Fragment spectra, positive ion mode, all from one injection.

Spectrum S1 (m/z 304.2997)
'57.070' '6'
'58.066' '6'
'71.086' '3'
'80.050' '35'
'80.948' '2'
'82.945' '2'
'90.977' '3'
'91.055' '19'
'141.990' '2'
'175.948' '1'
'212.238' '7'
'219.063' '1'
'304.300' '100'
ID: Main product ions: 212.238 C14H30N+, 91.055 C7H7+, 80.050 C5H6N+. Composition C21H38N+; not identified further. (p = 1.00). It comes off at 642 s.

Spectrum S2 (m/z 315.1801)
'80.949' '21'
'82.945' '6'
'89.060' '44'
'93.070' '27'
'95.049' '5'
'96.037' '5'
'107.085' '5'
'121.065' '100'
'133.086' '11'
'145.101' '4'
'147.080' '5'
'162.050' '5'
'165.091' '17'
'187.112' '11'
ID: Composition C16H27O6+; not identified further. Likely class: Phenol ethers. Possibly formed in the source. (p = 1.00). It comes off at 603 s.

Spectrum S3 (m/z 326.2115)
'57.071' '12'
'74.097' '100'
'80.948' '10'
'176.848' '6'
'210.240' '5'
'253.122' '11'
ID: Composition C21H28NO2+; not identified further. (p = 0.99). It comes off at 564 s.

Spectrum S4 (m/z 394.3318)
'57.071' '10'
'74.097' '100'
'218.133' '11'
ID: Composition C24H44NO3+; not identified further. (p = 0.96). It comes off at 592 s.

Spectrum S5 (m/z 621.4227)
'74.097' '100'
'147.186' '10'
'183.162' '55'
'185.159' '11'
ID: No confident match or formula. It comes off at 634 s.

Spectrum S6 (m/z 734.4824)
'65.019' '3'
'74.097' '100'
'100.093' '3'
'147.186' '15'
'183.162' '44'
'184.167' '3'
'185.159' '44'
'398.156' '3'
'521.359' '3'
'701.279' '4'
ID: Unassigned. It comes off at 548 s.

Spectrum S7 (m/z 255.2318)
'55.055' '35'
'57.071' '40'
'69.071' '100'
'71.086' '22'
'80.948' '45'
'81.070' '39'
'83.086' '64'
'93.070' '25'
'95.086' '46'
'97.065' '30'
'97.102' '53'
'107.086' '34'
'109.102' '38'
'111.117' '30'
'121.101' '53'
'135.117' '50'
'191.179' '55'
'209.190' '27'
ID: Composition C16H31O2+; not identified further. (p = 1.00). It comes off at 624 s.

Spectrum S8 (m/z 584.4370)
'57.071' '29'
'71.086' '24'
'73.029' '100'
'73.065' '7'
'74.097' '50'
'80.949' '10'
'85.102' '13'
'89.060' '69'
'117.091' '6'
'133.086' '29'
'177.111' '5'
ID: Main product ions: 133.086 C6H13O3+, 89.060 C4H9O2+, 85.102 C6H13+, 73.029 C3H5O2+, 71.086 C5H11+, 57.071 C4H9+. Composition C29H62NO10+; not identified further. (p = 0.97). It comes off at 643 s.

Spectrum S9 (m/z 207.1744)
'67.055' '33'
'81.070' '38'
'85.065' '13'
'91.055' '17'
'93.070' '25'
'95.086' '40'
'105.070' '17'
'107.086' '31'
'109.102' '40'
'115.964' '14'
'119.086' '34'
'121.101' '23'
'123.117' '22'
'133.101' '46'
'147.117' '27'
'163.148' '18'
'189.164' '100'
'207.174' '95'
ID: Fragments: 189.164 C14H21+, 133.101 C10H13+, 119.086 C9H11+, 109.102 C8H13+, 95.086 C7H11+, 81.070 C6H9+. Composition C14H23O+; not identified further. (p = 1.00). It comes off at 588 s.

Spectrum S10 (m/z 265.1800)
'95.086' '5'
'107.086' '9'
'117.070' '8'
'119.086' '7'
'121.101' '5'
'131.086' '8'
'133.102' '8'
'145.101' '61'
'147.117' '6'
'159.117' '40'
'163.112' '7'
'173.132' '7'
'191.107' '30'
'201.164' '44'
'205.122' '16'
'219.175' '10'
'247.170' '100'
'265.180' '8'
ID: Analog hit: Haageanolide | C=C1C(=O)OC2C=C(C)CCC=C(C)C(O)CC12 | [M+H]+ | delta +16.0313 | +CH4. That gives C16H24O3 ([M+H]+). The link is tentative. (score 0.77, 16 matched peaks). It comes off at 535 s.

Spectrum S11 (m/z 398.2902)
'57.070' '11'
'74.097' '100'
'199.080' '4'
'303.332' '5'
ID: Fragment formulas: 74.097 C4H12N+, 57.070 C4H9+. Composition C22H40NO5+; not identified further. (p = 0.97). It comes off at 584 s.

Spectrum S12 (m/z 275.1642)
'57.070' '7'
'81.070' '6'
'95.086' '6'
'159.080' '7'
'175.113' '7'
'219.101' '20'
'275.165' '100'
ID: Composition C17H23O3+; not identified further. (p = 0.96). It comes off at 549 s.

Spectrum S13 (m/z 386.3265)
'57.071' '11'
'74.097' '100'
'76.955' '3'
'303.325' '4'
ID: Composition C22H44NO4+; not identified further. (p = 1.00). It comes off at 554 s.

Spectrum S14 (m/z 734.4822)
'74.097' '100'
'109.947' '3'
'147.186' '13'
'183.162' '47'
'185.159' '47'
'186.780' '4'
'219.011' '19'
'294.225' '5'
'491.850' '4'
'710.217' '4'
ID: No confident match or formula. It comes off at 553 s.

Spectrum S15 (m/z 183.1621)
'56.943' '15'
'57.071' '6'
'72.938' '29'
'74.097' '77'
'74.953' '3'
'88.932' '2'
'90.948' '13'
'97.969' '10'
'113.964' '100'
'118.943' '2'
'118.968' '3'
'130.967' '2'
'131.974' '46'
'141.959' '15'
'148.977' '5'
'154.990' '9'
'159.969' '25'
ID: Not annotated. It comes off at 634 s.

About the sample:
Source given for the study: environmental samples
Mass spectrometer: Q Exactive
Method: LC-MS/MS positive mode, Q Exactive
Material: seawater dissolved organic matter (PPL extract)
Setting: shipboard incubation experiment
Study: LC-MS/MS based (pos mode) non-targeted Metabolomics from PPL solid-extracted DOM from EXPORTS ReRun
